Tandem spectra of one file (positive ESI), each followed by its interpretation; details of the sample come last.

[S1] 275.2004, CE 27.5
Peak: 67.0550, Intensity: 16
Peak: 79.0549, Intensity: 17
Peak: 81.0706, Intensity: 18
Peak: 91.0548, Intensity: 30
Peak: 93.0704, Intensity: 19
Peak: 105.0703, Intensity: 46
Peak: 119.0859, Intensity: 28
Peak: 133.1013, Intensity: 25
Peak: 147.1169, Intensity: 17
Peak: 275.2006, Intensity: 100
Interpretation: Composition C18H27O2+; not identified further. Class: Fatty Acyls. Estimated probability 1.00.
Peak assignments: 275.2006 C18H27O2+ (precursor); 147.1169 C11H15+; 133.1013 C10H13+; 119.0859 C9H11+; 105.0703 C8H9+; 93.0704 C7H9+; 91.0548 C7H7+; 81.0706 C6H9+; 79.0549 C6H7+; 67.0550 C5H7+

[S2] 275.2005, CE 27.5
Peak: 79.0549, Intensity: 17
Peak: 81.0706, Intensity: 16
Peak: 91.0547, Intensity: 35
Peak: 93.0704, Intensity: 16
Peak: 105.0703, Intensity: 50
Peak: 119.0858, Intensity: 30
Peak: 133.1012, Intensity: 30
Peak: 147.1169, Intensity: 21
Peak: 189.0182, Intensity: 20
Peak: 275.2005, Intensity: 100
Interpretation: Composition C18H27O2+; not identified further. Class: Fatty Acyls. Estimated probability 1.00.
Peak assignments: 275.2005 C18H27O2+ (precursor); 147.1169 C11H15+; 133.1012 C10H13+; 119.0858 C9H11+; 105.0703 C8H9+; 93.0704 C7H9+; 91.0547 C7H7+; 81.0706 C6H9+; 79.0549 C6H7+

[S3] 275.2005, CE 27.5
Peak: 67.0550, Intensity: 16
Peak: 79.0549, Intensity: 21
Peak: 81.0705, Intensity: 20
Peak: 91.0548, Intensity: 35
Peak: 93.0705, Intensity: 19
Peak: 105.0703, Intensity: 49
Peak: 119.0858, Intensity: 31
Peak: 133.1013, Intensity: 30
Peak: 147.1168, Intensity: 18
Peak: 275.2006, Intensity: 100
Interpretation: Composition C18H27O2+; not identified further. Class: Fatty Acyls. Estimated probability 1.00.
Peak assignments: 275.2006 C18H27O2+ (precursor); 147.1168 C11H15+; 133.1013 C10H13+; 119.0858 C9H11+; 105.0703 C8H9+; 93.0705 C7H9+; 91.0548 C7H7+; 81.0705 C6H9+; 79.0549 C6H7+; 67.0550 C5H7+

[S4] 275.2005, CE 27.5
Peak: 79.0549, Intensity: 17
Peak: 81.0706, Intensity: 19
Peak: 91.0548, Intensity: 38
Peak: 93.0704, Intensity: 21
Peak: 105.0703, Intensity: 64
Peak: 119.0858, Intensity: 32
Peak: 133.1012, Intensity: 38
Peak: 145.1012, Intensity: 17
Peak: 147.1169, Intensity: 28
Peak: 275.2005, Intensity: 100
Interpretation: Composition C18H27O2+; not identified further. Class: Fatty Acyls. Estimated probability 1.00.
Peak assignments: 275.2005 C18H27O2+ (precursor); 147.1169 C11H15+; 145.1012 C11H13+; 133.1012 C10H13+; 119.0858 C9H11+; 105.0703 C8H9+; 93.0704 C7H9+; 91.0548 C7H7+; 81.0706 C6H9+; 79.0549 C6H7+

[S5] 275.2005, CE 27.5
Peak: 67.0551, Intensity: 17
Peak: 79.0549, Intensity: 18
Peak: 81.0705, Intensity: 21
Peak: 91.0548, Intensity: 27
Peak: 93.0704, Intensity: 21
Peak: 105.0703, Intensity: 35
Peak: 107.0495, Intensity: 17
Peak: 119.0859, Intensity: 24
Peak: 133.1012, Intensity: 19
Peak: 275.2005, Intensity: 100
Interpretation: Composition C18H27O2+; not identified further. Class: Fatty Acyls. Estimated probability 1.00.
Peak assignments: 275.2005 C18H27O2+ (precursor); 133.1012 C10H13+; 119.0859 C9H11+; 107.0495 C7H7O+; 105.0703 C8H9+; 93.0704 C7H9+; 91.0548 C7H7+; 81.0705 C6H9+; 79.0549 C6H7+; 67.0551 C5H7+

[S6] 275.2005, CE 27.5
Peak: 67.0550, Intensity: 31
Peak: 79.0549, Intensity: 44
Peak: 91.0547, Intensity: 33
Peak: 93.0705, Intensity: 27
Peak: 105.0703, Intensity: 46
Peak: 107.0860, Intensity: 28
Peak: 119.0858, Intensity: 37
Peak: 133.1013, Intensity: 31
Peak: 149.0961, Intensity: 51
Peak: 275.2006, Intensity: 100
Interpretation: Composition C18H27O2+; not identified further. Class: Fatty Acyls. Estimated probability 1.00.
Peak assignments: 275.2006 C18H27O2+ (precursor); 149.0961 C10H13O+; 133.1013 C10H13+; 119.0858 C9H11+; 107.0860 C8H11+; 105.0703 C8H9+; 93.0705 C7H9+; 91.0547 C7H7+; 79.0549 C6H7+; 67.0550 C5H7+

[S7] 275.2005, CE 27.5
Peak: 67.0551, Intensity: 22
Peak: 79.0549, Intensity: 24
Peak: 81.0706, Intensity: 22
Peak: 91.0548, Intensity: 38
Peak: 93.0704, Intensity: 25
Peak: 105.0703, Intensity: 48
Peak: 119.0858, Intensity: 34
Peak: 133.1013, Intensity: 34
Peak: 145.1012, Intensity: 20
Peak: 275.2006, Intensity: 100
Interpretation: Composition C18H27O2+; not identified further. Class: Fatty Acyls. Estimated probability 1.00.
Peak assignments: 275.2006 C18H27O2+ (precursor); 145.1012 C11H13+; 133.1013 C10H13+; 119.0858 C9H11+; 105.0703 C8H9+; 93.0704 C7H9+; 91.0548 C7H7+; 81.0706 C6H9+; 79.0549 C6H7+; 67.0551 C5H7+

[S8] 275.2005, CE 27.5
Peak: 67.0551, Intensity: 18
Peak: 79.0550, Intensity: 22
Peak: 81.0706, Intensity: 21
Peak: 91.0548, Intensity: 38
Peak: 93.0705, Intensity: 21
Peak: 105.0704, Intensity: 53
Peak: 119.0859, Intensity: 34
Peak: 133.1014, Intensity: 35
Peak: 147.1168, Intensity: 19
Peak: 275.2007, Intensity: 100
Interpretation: Composition C18H27O2+; not identified further. Class: Fatty Acyls. Estimated probability 1.00.
Peak assignments: 275.2007 C18H27O2+ (precursor); 147.1168 C11H15+; 133.1014 C10H13+; 119.0859 C9H11+; 105.0704 C8H9+; 93.0705 C7H9+; 91.0548 C7H7+; 81.0706 C6H9+; 79.0550 C6H7+; 67.0551 C5H7+

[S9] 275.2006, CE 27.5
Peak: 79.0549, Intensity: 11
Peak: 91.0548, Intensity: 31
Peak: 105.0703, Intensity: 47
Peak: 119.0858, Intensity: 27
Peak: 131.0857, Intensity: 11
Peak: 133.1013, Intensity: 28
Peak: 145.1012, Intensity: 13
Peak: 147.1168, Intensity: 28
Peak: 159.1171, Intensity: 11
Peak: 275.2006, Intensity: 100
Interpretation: Composition C18H27O2+; not identified further. Class: Fatty Acyls. Estimated probability 1.00.
Peak assignments: 275.2006 C18H27O2+ (precursor); 159.1171 C12H15+; 147.1168 C11H15+; 145.1012 C11H13+; 133.1013 C10H13+; 131.0857 C10H11+; 119.0858 C9H11+; 105.0703 C8H9+; 91.0548 C7H7+; 79.0549 C6H7+

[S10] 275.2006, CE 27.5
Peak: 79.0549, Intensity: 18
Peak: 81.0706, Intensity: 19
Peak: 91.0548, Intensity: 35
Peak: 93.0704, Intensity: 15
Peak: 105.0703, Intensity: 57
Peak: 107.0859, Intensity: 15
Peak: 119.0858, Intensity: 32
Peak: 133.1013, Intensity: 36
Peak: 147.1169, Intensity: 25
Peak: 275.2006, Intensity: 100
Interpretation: Composition C18H27O2+; not identified further. Class: Fatty Acyls. Estimated probability 1.00.
Peak assignments: 275.2006 C18H27O2+ (precursor); 147.1169 C11H15+; 133.1013 C10H13+; 119.0858 C9H11+; 107.0859 C8H11+; 105.0703 C8H9+; 93.0704 C7H9+; 91.0548 C7H7+; 81.0706 C6H9+; 79.0549 C6H7+

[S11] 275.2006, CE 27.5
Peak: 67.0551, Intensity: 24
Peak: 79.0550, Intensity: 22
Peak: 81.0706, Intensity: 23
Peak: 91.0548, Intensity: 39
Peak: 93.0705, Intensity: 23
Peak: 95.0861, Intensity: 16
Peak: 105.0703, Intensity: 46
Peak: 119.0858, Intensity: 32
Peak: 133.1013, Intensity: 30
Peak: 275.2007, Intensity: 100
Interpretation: Composition C18H27O2+; not identified further. Class: Fatty Acyls. Estimated probability 1.00.
Peak assignments: 275.2007 C18H27O2+ (precursor); 133.1013 C10H13+; 119.0858 C9H11+; 105.0703 C8H9+; 95.0861 C7H11+; 93.0705 C7H9+; 91.0548 C7H7+; 81.0706 C6H9+; 79.0550 C6H7+; 67.0551 C5H7+

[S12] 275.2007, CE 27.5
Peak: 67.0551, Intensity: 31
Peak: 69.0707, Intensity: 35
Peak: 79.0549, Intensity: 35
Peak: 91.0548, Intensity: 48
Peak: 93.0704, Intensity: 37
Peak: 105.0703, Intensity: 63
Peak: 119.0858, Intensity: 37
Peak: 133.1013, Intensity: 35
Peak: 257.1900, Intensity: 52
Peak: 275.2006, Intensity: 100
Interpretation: Composition C18H27O2+; not identified further. Class: Fatty Acyls. Estimated probability 1.00.
Peak assignments: 275.2006 C18H27O2+ (precursor); 257.1900 C18H25O+ (loss of H2O); 133.1013 C10H13+; 119.0858 C9H11+; 105.0703 C8H9+; 93.0704 C7H9+; 91.0548 C7H7+; 79.0549 C6H7+; 69.0707 C5H9+; 67.0551 C5H7+

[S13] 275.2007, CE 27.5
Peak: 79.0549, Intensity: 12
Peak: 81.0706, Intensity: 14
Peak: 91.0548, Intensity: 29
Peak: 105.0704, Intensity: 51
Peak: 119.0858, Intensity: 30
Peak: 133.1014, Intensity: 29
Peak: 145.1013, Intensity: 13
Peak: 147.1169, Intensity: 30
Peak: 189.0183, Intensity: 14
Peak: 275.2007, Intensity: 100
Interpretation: Composition C18H27O2+; not identified further. Class: Fatty Acyls. Estimated probability 1.00.
Peak assignments: 275.2007 C18H27O2+ (precursor); 147.1169 C11H15+; 145.1013 C11H13+; 133.1014 C10H13+; 119.0858 C9H11+; 105.0704 C8H9+; 91.0548 C7H7+; 81.0706 C6H9+; 79.0549 C6H7+

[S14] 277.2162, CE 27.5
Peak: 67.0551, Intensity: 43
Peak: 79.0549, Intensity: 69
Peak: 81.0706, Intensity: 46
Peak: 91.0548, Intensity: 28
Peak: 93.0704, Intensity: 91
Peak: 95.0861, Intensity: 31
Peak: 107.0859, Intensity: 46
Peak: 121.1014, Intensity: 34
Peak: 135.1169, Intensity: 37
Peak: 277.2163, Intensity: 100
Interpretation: Composition C18H29O2+; not identified further. Estimated probability 1.00.
Peak assignments: 277.2163 C18H29O2+ (precursor); 135.1169 C10H15+; 121.1014 C9H13+; 107.0859 C8H11+; 95.0861 C7H11+; 93.0704 C7H9+; 91.0548 C7H7+; 81.0706 C6H9+; 79.0549 C6H7+; 67.0551 C5H7+

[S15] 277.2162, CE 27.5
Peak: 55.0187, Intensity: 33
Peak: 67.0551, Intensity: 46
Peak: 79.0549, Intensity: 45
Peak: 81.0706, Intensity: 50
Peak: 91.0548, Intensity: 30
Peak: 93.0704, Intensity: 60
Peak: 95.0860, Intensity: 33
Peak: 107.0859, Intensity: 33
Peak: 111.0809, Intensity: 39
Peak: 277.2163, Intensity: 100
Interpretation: Composition C18H29O2+; not identified further. Estimated probability 1.00.
Peak assignments: 277.2163 C18H29O2+ (precursor); 111.0809 C7H11O+; 107.0859 C8H11+; 95.0860 C7H11+; 93.0704 C7H9+; 91.0548 C7H7+; 81.0706 C6H9+; 79.0549 C6H7+; 67.0551 C5H7+; 55.0187 C3H3O+

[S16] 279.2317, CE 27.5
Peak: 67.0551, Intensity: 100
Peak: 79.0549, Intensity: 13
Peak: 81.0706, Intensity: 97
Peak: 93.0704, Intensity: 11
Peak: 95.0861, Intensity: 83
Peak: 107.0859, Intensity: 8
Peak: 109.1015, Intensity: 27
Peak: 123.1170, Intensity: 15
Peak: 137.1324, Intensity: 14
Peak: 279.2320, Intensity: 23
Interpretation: Composition C18H31O2+; not identified further. Class: Fatty Acyls. Estimated probability 1.00.
Peak assignments: 279.2320 C18H31O2+ (precursor); 137.1324 C10H17+; 123.1170 C9H15+; 109.1015 C8H13+; 107.0859 C8H11+; 95.0861 C7H11+; 93.0704 C7H9+; 81.0706 C6H9+; 79.0549 C6H7+; 67.0551 C5H7+

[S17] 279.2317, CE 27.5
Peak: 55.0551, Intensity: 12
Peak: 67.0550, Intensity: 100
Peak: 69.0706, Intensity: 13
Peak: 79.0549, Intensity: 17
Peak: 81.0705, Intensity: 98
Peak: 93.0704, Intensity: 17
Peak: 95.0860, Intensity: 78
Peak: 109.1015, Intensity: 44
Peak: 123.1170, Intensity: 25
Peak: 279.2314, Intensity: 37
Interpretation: Composition C18H31O2+; not identified further. Class: Fatty Acyls. Estimated probability 1.00.
Peak assignments: 279.2314 C18H31O2+ (precursor); 123.1170 C9H15+; 109.1015 C8H13+; 95.0860 C7H11+; 93.0704 C7H9+; 81.0705 C6H9+; 79.0549 C6H7+; 69.0706 C5H9+; 67.0550 C5H7+; 55.0551 C4H7+

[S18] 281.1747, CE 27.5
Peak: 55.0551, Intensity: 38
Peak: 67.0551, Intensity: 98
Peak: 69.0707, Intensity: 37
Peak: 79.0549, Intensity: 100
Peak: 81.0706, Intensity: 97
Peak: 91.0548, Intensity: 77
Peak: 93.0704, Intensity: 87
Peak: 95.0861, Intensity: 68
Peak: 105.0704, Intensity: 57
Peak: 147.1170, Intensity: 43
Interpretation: Composition C16H25O4+; not identified further. Estimated probability 1.00.
Peak assignments: 147.1170 C11H15+; 105.0704 C8H9+; 95.0861 C7H11+; 93.0704 C7H9+; 91.0548 C7H7+; 81.0706 C6H9+; 79.0549 C6H7+; 69.0707 C5H9+; 67.0551 C5H7+; 55.0551 C4H7+

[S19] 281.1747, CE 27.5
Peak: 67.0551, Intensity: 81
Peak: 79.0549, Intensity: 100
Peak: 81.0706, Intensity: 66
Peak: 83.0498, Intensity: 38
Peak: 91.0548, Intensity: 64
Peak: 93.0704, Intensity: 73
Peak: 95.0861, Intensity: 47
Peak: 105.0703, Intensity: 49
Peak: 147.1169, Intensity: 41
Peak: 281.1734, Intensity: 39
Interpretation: Composition C16H25O4+; not identified further. Estimated probability 1.00.
Peak assignments: 281.1734 C16H25O4+ (precursor); 147.1169 C11H15+; 105.0703 C8H9+; 95.0861 C7H11+; 93.0704 C7H9+; 91.0548 C7H7+; 83.0498 C5H7O+; 81.0706 C6H9+; 79.0549 C6H7+; 67.0551 C5H7+

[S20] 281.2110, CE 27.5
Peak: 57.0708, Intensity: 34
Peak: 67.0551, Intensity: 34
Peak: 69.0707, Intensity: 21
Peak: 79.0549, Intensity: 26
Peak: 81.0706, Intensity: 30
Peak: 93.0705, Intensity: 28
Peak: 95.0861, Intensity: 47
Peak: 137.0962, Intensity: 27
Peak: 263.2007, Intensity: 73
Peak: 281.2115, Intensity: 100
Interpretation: Composition C17H29O3+; not identified further. Estimated probability 1.00.
Peak assignments: 281.2115 C17H29O3+ (precursor); 263.2007 C17H27O2+ (loss of H2O); 137.0962 C9H13O+; 95.0861 C7H11+; 93.0705 C7H9+; 81.0706 C6H9+; 79.0549 C6H7+; 69.0707 C5H9+; 67.0551 C5H7+; 57.0708 C4H9+

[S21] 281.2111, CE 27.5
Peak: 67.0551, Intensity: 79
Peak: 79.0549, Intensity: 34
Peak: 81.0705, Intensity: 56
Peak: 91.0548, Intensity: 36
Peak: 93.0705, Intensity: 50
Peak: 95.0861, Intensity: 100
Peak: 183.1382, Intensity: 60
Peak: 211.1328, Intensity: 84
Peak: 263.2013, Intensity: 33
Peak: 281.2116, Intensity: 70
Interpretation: Composition C17H29O3+; not identified further. Estimated probability 1.00.
Peak assignments: 281.2116 C17H29O3+ (precursor); 263.2013 C17H27O2+ (loss of H2O); 211.1328 C12H19O3+ (loss of C5H10); 183.1382 C11H19O2+ (loss of C6H10O); 95.0861 C7H11+; 93.0705 C7H9+; 91.0548 C7H7+; 81.0705 C6H9+; 79.0549 C6H7+; 67.0551 C5H7+

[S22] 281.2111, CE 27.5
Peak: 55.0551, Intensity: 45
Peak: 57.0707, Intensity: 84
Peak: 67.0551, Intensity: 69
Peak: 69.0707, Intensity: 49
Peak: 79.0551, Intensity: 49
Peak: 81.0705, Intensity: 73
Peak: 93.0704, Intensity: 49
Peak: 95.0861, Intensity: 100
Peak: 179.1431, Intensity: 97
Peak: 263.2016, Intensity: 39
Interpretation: Composition C17H29O3+; not identified further. Estimated probability 1.00.
Peak assignments: 263.2016 C17H27O2+ (loss of H2O); 179.1431 C12H19O+; 95.0861 C7H11+; 93.0704 C7H9+; 81.0705 C6H9+; 79.0551 C6H7+; 69.0707 C5H9+; 67.0551 C5H7+; 57.0707 C4H9+; 55.0551 C4H7+

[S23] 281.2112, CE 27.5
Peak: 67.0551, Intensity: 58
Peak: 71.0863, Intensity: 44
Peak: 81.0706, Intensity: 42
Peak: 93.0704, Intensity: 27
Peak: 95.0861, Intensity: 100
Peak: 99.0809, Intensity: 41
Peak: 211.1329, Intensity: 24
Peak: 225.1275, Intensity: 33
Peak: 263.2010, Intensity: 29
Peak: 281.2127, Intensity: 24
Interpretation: Composition C17H29O3+; not identified further. Estimated probability 1.00.
Peak assignments: 281.2127 C17H29O3+ (precursor); 263.2010 C17H27O2+ (loss of H2O); 211.1329 C12H19O3+ (loss of C5H10); 99.0809 C6H11O+; 95.0861 C7H11+; 93.0704 C7H9+; 81.0706 C6H9+; 71.0863 C5H11+; 67.0551 C5H7+

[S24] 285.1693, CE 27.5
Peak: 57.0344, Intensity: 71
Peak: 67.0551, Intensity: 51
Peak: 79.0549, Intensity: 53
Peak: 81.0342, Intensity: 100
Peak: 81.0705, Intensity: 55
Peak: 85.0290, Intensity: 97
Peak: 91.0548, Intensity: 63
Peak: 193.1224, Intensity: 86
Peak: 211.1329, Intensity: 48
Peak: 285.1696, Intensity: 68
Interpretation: C15H25O5+; most likely C15H24O5 as [M+H]+. No structure assigned. Class: Fatty Acyls. Estimated probability 0.73.
Possible structures for C15H24O5 [M+H]+ (probability): O=C(CCCCCCCc1ccco1)OCC(O)CO (in silico), p=0.11; CCC=CCC1C(=O)CCC1CC(=O)OCC(O)CO, p=0.10; not listed, p=0.79
Peak assignments: 285.1696 C15H25O5+ (precursor); 211.1329 C12H19O3+ (loss of C3H6O2); 193.1224 C12H17O2+ (loss of C3H8O3); 91.0548 C7H7+; 85.0290 C4H5O2+; 81.0705 C6H9+; 81.0342 C5H5O+; 79.0549 C6H7+; 67.0551 C5H7+; 57.0344 C3H5O+

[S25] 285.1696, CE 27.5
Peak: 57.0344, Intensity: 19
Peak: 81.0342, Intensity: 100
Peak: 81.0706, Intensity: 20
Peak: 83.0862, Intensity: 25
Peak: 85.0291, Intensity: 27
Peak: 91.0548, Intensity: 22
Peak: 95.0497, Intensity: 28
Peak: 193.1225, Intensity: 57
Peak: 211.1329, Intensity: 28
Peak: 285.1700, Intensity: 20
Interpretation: C15H25O5+; most likely C15H24O5 as [M+H]+. No structure assigned. Class: Fatty Acyls. Estimated probability 0.73.
Possible structures for C15H24O5 [M+H]+ (probability): O=C(CCCCCCCc1ccco1)OCC(O)CO (in silico), p=0.11; CCC=CCC1C(=O)CCC1CC(=O)OCC(O)CO, p=0.10; not listed, p=0.79
Peak assignments: 285.1700 C15H25O5+ (precursor); 211.1329 C12H19O3+ (loss of C3H6O2); 193.1225 C12H17O2+ (loss of C3H8O3); 95.0497 C6H7O+; 91.0548 C7H7+; 85.0291 C4H5O2+; 83.0862 C6H11+; 81.0706 C6H9+; 81.0342 C5H5O+; 57.0344 C3H5O+

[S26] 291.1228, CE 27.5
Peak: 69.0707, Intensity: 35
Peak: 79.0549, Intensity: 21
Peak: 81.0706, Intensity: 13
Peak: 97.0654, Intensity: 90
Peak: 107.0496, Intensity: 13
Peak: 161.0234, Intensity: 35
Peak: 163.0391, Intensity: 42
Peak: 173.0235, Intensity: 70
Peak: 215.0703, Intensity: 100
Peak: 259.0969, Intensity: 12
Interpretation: Composition C16H19O5+; not identified further. Estimated probability 0.97.
Peak assignments: 259.0969 C15H15O4+ (loss of CH4O); 215.0703 C13H11O3+ (loss of C3H8O2); 163.0391 C9H7O3+; 161.0234 C9H5O3+; 107.0496 C7H7O+; 97.0654 C6H9O+; 81.0706 C6H9+; 79.0549 C6H7+; 69.0707 C5H9+

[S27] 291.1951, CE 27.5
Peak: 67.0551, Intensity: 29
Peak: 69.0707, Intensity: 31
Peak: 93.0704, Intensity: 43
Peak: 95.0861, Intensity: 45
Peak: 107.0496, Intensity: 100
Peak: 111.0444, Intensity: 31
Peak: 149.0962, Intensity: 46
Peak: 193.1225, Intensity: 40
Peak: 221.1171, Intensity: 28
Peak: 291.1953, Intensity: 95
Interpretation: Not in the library, but it fragments like FA 18:4 offset by +13.9793 = +O -H2. Likely C18H26O3, observed as [M+H]+. The scaffold is a hypothesis.
Peak assignments: 291.1953 C18H27O3+ (precursor); 193.1225 C12H17O2+ (loss of C6H10O); 149.0962 C10H13O+; 111.0444 C6H7O2+; 107.0496 C7H7O+; 95.0861 C7H11+; 93.0704 C7H9+; 69.0707 C5H9+; 67.0551 C5H7+

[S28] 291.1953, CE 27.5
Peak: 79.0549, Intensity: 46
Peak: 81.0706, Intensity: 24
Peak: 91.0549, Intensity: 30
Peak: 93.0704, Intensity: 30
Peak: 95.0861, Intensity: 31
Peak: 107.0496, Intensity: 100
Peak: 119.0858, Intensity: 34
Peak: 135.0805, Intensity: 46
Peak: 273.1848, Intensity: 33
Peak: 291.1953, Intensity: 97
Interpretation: Level 3: related to FA 18:4, with +O -H2 (+13.9793 Da). That gives C18H26O3 ([M+H]+). Suggests CH2 oxidized to a carbonyl. The scaffold is a hypothesis.
Peak assignments: 291.1953 C18H27O3+ (precursor); 273.1848 C18H25O2+ (loss of H2O); 135.0805 C9H11O+; 119.0858 C9H11+; 107.0496 C7H7O+; 95.0861 C7H11+; 93.0704 C7H9+; 91.0549 C7H7+; 81.0706 C6H9+; 79.0549 C6H7+

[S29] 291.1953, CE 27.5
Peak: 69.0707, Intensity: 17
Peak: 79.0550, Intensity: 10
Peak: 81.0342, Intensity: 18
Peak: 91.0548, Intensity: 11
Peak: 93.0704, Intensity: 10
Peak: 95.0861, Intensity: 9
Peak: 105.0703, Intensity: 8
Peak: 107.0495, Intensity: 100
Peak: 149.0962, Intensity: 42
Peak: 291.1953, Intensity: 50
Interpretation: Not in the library, but it fragments like FA 18:4 offset by +13.9793 = +O -H2. So [M+H]+ of C18H26O3. Reads as CH2 oxidized to a carbonyl. The scaffold is a hypothesis.
Peak assignments: 291.1953 C18H27O3+ (precursor); 149.0962 C10H13O+; 107.0495 C7H7O+; 105.0703 C8H9+; 95.0861 C7H11+; 93.0704 C7H9+; 91.0548 C7H7+; 81.0342 C5H5O+; 79.0550 C6H7+; 69.0707 C5H9+

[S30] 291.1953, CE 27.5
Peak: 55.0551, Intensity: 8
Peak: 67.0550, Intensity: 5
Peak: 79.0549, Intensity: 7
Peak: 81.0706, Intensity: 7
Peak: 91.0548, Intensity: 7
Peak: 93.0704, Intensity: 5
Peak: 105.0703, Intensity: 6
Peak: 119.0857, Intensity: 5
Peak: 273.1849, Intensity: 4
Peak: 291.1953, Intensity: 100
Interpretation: Composition C18H27O3+; not identified further. Estimated probability 1.00.
Peak assignments: 291.1953 C18H27O3+ (precursor); 273.1849 C18H25O2+ (loss of H2O); 119.0857 C9H11+; 105.0703 C8H9+; 93.0704 C7H9+; 91.0548 C7H7+; 81.0706 C6H9+; 79.0549 C6H7+; 67.0550 C5H7+; 55.0551 C4H7+

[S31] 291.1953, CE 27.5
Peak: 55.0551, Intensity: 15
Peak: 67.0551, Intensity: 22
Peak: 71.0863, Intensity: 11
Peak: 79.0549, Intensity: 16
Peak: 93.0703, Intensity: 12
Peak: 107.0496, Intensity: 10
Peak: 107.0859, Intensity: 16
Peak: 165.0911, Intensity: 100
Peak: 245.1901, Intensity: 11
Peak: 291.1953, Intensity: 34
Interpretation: Composition C18H27O3+; not identified further. Estimated probability 1.00.
Peak assignments: 291.1953 C18H27O3+ (precursor); 245.1901 C17H25O+ (loss of CH2O2); 165.0911 C10H13O2+; 107.0859 C8H11+; 107.0496 C7H7O+; 93.0703 C7H9+; 79.0549 C6H7+; 71.0863 C5H11+; 67.0551 C5H7+; 55.0551 C4H7+

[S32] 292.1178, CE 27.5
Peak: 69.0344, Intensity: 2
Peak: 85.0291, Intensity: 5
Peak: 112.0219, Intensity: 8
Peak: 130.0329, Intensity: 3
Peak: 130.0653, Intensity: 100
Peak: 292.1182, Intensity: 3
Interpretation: Composition C15H18NO5+; not identified further. Estimated probability 0.99.
Possible structures for C15H18NO5 [M]+ (probability): 2-(hydroxymethyl)-6-isoquinolin-2-ium-2-yloxane-3,4,5-triol, OCC1OC([n+]2ccc3ccccc3c2)C(O)C(O)C1O, p=0.21; OCC1OC([n+]2cccc3ccccc32)C(O)C(O)C1O (in silico), p=0.03; not listed, p=0.76
Peak assignments: 292.1182 C15H18NO5+ (precursor); 130.0653 C9H8N+; 85.0291 C4H5O2+

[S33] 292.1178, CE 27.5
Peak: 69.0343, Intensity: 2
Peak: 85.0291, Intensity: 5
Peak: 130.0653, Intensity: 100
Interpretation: Composition C15H18NO5+; not identified further. Estimated probability 0.99.
Possible structures for C15H18NO5 [M]+ (probability): 2-(hydroxymethyl)-6-isoquinolin-2-ium-2-yloxane-3,4,5-triol, OCC1OC([n+]2ccc3ccccc3c2)C(O)C(O)C1O, p=0.21; OCC1OC([n+]2cccc3ccccc32)C(O)C(O)C1O (in silico), p=0.03; not listed, p=0.76
Peak assignments: 130.0653 C9H8N+; 85.0291 C4H5O2+

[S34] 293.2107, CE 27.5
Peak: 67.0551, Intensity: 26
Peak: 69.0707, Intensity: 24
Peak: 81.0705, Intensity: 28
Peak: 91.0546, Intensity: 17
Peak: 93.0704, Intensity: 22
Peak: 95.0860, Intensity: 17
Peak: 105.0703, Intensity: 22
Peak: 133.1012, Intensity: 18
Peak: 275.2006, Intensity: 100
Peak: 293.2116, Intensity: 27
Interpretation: C18H29O3+; most likely C18H28O3 as [M+H]+. No structure assigned. Class: Fatty Acyls. Estimated probability 0.82.
Peak assignments: 293.2116 C18H29O3+ (precursor); 275.2006 C18H27O2+ (loss of H2O); 133.1012 C10H13+; 105.0703 C8H9+; 95.0860 C7H11+; 93.0704 C7H9+; 91.0546 C7H7+; 81.0705 C6H9+; 69.0707 C5H9+; 67.0551 C5H7+

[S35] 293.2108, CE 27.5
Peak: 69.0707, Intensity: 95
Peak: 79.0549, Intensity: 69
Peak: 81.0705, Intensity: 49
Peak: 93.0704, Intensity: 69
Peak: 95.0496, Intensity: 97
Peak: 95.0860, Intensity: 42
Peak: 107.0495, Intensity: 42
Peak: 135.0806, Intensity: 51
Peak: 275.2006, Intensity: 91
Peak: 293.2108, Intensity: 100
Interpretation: Composition C18H29O3+; not identified further. Class: Fatty Acyls. Estimated probability 1.00.
Peak assignments: 293.2108 C18H29O3+ (precursor); 275.2006 C18H27O2+ (loss of H2O); 135.0806 C9H11O+; 107.0495 C7H7O+; 95.0860 C7H11+; 95.0496 C6H7O+; 93.0704 C7H9+; 81.0705 C6H9+; 79.0549 C6H7+; 69.0707 C5H9+

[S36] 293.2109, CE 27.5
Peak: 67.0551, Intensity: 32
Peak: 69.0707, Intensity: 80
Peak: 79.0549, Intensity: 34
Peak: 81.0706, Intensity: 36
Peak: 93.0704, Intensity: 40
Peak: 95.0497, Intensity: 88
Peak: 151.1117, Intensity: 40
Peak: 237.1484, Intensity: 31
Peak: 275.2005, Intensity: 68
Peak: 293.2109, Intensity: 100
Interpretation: Composition C18H29O3+; not identified further. Class: Fatty Acyls. Estimated probability 1.00.
Peak assignments: 293.2109 C18H29O3+ (precursor); 275.2005 C18H27O2+ (loss of H2O); 237.1484 C14H21O3+ (loss of C4H8); 151.1117 C10H15O+; 95.0497 C6H7O+; 93.0704 C7H9+; 81.0706 C6H9+; 79.0549 C6H7+; 69.0707 C5H9+; 67.0551 C5H7+

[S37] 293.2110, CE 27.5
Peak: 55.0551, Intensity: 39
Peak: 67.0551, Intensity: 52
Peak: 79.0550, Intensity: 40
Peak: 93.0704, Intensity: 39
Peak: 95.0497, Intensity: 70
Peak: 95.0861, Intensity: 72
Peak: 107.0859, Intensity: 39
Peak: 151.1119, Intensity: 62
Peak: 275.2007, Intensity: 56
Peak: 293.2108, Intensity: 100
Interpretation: Composition C18H29O3+; not identified further. Estimated probability 1.00.
Peak assignments: 293.2108 C18H29O3+ (precursor); 275.2007 C18H27O2+ (loss of H2O); 151.1119 C10H15O+; 107.0859 C8H11+; 95.0861 C7H11+; 95.0497 C6H7O+; 93.0704 C7H9+; 79.0550 C6H7+; 67.0551 C5H7+; 55.0551 C4H7+

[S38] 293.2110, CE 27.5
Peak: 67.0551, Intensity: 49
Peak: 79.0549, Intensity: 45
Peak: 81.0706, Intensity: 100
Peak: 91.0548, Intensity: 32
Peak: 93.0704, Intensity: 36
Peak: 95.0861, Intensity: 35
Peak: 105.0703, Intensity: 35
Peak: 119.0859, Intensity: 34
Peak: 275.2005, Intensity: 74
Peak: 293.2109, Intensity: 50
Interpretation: Composition C18H29O3+; not identified further. Class: Fatty Acyls. Estimated probability 1.00.
Peak assignments: 293.2109 C18H29O3+ (precursor); 275.2005 C18H27O2+ (loss of H2O); 119.0859 C9H11+; 105.0703 C8H9+; 95.0861 C7H11+; 93.0704 C7H9+; 91.0548 C7H7+; 81.0706 C6H9+; 79.0549 C6H7+; 67.0551 C5H7+

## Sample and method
Source given for the study: Hydrangea macrophylla
Mass spectrometer: Q Exactive
Study: Reference metabolome of Hydrangea macrophylla, several tissues, redundant spectra removed
